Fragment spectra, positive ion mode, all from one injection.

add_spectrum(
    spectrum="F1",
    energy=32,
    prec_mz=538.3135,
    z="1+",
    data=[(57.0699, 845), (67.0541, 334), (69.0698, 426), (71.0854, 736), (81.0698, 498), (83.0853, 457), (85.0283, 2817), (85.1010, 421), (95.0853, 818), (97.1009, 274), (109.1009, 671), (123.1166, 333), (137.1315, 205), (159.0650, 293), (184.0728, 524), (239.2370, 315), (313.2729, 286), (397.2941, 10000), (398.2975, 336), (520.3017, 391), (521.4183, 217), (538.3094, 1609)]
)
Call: Assigned ions: 397.2941 C23H41O5+, 85.0283 C4H5O2+. Ion formula C25H49NO9P+; adduct and structure open. Likely class: Glycerophospholipids. Estimated probability 0.95. Observed at 341 s.

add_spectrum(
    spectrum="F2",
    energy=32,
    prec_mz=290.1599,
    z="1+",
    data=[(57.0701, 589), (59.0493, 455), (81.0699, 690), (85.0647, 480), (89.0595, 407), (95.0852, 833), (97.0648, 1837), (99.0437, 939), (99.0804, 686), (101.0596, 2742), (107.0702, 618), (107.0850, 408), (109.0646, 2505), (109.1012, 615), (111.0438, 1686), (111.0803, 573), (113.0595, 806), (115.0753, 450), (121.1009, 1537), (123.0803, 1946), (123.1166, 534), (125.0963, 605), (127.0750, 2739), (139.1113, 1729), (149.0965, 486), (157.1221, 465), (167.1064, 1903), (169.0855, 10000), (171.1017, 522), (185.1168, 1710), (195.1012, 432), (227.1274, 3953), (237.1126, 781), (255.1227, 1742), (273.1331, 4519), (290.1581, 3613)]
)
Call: Fragments: 273.1331 C13H21O6+, 227.1274 C12H19O4+, 169.0855 C9H13O3+. Ion formula C13H24NO6+; adduct and structure open. Estimated probability 0.98. Observed at 341 s.

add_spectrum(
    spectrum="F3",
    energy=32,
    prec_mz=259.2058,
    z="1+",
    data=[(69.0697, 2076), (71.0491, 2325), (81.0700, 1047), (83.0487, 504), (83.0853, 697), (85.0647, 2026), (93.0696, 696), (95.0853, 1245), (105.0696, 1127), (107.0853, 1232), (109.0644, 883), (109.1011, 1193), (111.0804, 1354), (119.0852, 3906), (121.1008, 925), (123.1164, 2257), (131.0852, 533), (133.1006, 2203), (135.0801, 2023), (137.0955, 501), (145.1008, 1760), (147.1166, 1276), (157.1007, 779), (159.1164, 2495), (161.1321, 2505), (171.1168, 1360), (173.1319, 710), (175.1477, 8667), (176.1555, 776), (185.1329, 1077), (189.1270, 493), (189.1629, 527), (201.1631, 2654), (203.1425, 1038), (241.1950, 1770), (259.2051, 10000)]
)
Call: Fragments: 201.1631 C15H21+, 175.1477 C13H19+, 119.0852 C9H11+. Ion formula C18H27O+; adduct and structure open. Likely class: Prenol lipids. Estimated probability 1.00. Observed at 341 s.

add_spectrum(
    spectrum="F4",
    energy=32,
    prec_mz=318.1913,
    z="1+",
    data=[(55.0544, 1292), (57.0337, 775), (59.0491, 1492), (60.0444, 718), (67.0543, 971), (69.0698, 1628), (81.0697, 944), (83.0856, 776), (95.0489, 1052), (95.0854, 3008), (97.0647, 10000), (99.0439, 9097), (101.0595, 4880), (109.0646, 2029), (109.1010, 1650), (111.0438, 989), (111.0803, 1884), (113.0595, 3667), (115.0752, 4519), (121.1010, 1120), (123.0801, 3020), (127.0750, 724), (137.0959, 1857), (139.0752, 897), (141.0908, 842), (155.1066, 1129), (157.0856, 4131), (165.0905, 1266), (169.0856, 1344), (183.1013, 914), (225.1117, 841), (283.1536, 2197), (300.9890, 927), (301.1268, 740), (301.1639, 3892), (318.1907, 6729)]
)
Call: Main product ions: 301.1639 C15H25O6+, 157.0856 C8H13O3+, 115.0752 C6H11O2+, 101.0595 C5H9O2+, 99.0439 C5H7O2+, 97.0647 C6H9O+. Ion formula C15H28NO6+; adduct and structure open. Estimated probability 0.98. Observed at 342 s.

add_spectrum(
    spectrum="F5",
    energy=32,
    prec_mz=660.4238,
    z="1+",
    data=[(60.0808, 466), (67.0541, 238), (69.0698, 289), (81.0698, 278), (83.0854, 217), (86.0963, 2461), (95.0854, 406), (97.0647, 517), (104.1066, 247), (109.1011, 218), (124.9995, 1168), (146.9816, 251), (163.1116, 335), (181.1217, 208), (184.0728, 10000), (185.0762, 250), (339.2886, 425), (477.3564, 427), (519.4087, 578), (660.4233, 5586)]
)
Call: Ion formula C32H64NNaO9P+; adduct and structure open. Likely class: Glycerophospholipids. Another ion of the same compound would help confirm this. Estimated probability 0.96. Observed at 342 s.

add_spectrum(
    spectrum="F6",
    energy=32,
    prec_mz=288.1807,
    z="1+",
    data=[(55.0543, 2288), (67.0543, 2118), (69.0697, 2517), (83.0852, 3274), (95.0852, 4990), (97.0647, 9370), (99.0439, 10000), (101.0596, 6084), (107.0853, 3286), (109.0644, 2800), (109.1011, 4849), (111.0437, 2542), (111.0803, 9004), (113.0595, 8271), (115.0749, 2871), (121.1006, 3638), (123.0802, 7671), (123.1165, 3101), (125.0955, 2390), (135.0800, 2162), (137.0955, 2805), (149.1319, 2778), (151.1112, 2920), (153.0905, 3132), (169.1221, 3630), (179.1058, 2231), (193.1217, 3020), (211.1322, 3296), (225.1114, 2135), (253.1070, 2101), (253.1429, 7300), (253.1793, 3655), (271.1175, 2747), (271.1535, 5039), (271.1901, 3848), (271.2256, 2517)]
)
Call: Fragments: 111.0803 C7H11O+, 99.0439 C5H7O2+, 97.0647 C6H9O+. Ion formula probably C14H26NO5+. Estimated probability 0.89. Observed at 342 s.

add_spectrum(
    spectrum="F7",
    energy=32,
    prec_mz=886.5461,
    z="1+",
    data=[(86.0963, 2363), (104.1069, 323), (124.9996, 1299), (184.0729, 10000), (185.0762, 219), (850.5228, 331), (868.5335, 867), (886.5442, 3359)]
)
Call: Unknown. Observed at 343 s.

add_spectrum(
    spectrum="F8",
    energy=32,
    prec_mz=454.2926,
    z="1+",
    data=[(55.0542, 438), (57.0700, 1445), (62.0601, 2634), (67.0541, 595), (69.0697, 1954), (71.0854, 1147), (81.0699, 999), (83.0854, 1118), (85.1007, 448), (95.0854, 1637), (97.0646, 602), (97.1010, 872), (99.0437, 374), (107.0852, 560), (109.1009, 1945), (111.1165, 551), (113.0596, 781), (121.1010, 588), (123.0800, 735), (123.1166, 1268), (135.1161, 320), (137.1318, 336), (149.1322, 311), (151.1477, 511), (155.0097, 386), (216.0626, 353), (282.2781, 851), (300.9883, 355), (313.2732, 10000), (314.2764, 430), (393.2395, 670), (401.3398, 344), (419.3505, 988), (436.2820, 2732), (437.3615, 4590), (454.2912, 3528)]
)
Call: Fragment formulas: 436.2820 C21H43NO6P+, 313.2732 C19H37O3+, 62.0601 C2H8NO+. Fragments are those of a lysophosphatidylethanolamine. Mass fits LPE 16:0, C21H44NO7P, as [M+H]+. Observed at 343 s.

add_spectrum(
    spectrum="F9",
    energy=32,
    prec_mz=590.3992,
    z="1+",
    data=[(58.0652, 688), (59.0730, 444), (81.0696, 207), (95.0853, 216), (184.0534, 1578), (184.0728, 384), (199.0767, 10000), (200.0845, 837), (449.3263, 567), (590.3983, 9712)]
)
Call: Unassigned. Observed at 343 s.

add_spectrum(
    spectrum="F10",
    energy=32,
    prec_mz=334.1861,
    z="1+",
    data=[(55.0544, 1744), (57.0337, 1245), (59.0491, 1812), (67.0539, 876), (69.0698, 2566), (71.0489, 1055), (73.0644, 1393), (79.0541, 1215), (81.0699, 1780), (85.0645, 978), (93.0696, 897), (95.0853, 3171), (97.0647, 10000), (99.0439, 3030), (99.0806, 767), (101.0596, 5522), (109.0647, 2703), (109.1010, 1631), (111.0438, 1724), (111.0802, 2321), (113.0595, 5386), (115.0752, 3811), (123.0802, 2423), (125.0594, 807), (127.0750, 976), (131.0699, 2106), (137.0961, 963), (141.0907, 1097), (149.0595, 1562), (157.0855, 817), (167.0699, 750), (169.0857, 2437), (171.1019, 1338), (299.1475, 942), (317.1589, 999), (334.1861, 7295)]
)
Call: Ion formula C15H28NO7+; adduct and structure open. Estimated probability 0.98. Observed at 344 s.

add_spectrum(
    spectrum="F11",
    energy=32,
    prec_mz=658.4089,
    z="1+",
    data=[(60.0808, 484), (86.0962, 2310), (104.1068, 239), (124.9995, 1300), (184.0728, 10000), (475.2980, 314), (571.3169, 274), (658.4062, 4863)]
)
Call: No confident match or formula. Observed at 344 s.

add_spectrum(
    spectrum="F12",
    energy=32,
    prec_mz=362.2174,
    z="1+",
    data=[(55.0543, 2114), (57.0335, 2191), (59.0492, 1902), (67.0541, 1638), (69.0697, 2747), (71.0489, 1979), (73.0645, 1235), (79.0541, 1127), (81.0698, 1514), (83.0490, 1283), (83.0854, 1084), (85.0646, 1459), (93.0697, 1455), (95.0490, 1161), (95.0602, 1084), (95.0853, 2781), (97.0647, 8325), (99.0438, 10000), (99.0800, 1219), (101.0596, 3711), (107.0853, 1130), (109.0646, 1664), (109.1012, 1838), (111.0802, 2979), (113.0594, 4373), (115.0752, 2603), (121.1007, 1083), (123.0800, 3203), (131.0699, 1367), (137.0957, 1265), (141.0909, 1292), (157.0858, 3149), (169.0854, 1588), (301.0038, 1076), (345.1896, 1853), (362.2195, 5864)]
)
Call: Fragments: 113.0594 C6H9O2+, 99.0438 C5H7O2+, 97.0647 C6H9O+. Ion formula probably C17H32NO7+. Estimated probability 0.70. Observed at 345 s.
Chance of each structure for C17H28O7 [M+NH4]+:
22% Monic acid A, CC(=CC(=O)O)CC1OCC(CC2OC2C(C)C(C)O)C(O)C1O
78% not listed

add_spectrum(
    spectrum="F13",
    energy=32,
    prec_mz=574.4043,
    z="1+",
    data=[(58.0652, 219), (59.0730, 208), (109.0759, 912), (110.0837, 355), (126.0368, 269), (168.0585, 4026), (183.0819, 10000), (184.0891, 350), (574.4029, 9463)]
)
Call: No annotation. Observed at 345 s.

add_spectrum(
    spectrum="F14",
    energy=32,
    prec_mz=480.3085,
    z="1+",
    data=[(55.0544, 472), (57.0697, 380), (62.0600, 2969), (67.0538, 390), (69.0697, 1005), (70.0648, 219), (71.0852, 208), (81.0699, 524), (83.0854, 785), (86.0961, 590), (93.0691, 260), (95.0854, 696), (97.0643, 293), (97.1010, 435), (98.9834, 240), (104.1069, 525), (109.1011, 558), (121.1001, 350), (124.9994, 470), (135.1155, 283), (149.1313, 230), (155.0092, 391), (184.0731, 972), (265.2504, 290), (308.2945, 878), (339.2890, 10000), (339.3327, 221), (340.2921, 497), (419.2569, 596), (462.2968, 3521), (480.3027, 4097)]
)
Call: Assigned ions: 462.2968 C23H45NO6P+, 339.2890 C21H39O3+, 69.0697 C5H9+, 62.0600 C2H8NO+. Ion formula C23H47NO7P+; adduct and structure open. Likely class: Glycerophospholipids. Estimated probability 1.00. Observed at 345 s.

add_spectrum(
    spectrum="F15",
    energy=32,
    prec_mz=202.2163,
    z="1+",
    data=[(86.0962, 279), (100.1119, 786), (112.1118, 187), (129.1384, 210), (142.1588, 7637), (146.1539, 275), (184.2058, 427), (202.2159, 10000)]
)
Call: Assigned ions: 142.1588 C9H20N+, 100.1119 C6H14N+. Likely formula C12H27NO ([M+H]+, ion C12H28NO+). Likely class: Organonitrogen compounds. Estimated probability 0.97. Observed at 345 s.
Chance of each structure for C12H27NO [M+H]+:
16% 4-(dibutylamino)butan-2-ol, CCCCN(CCCC)CCC(C)O (in silico)
84% not listed

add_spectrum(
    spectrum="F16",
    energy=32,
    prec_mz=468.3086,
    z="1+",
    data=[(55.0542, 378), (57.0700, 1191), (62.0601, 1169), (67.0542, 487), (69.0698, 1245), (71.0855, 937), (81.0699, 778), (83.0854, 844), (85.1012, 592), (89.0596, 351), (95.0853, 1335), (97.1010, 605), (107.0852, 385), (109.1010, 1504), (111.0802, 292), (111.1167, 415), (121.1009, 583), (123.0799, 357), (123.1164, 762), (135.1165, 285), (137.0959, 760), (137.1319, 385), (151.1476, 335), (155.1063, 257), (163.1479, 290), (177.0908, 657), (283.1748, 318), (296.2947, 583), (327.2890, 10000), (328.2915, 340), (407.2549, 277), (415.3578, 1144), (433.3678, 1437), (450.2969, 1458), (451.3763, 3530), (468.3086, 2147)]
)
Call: Fragment formulas: 450.2969 C22H45NO6P+, 327.2890 C20H39O3+, 109.1010 C8H13+, 95.0853 C7H11+. Ion formula C22H47NO7P+; adduct and structure open. Likely class: Glycerophospholipids. Estimated probability 1.00. Observed at 346 s.

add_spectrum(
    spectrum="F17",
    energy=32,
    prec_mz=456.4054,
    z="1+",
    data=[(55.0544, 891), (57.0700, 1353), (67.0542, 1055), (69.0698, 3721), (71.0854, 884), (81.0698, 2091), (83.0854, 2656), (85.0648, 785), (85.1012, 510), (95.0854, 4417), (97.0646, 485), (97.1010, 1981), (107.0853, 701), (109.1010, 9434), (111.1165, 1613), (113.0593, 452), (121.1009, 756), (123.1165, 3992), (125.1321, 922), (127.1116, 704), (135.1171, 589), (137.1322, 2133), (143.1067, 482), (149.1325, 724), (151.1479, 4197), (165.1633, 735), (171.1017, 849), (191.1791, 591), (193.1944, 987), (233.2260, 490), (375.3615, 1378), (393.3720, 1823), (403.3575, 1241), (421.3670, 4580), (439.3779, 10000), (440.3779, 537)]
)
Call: Fragments: 439.3779 C27H51O4+, 109.1010 C8H13+. Ion formula C27H54NO4+; adduct and structure open. Estimated probability 0.99. Observed at 346 s.

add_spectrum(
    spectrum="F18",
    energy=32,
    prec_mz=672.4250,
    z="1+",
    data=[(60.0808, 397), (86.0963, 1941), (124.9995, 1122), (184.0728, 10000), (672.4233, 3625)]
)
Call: Peaks explained: 184.0728 C5H15NO4P+, 86.0963 C5H12N+. Ion formula C35H63NO9P+; adduct and structure open. Likely class: Glycerophospholipids. Estimated probability 0.96. Observed at 346 s.

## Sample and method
Species: Mus musculus
Mass spectrometer: Thermo Q Exactive HF hybrid Orbitrap
Material: liver
Medium: standard chow diet
Title: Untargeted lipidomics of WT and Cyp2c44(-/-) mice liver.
